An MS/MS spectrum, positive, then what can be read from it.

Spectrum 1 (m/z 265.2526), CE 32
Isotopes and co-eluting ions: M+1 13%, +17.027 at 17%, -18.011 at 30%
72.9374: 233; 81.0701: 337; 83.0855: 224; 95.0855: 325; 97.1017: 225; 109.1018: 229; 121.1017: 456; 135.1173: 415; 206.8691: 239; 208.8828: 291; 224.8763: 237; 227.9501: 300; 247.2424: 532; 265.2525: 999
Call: Composition C18H33O+; not identified further. Eluted at 16.5 min.
Peaks: 81.0701: C6H9+ (loss of C12H24O) | 83.0855: C6H11+ (loss of C12H22O) | 95.0855: C7H11+ (loss of C11H22O) | 97.1017: C7H13+ (loss of C11H20O) | 109.1018: C8H13+ (loss of C10H20O) | 121.1017: C9H13+ (loss of C9H20O) | 135.1173: C10H15+ (loss of C8H18O) | 247.2424: C18H31+ (loss of H2O) | 265.2525: precursor

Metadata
Organism: Homo sapiens
Mass spectrometer: Thermo Q Exactive HF-X Orbitrap
Sample: birth outcome: Live birth; material: seminal plasma; clinical group: low semen quality; seminal quality: LSQ; chromatography: Reversed phase; Acquity UPLC HSS T3 C18 (100 x 2.1mm, 1.8um)
Project: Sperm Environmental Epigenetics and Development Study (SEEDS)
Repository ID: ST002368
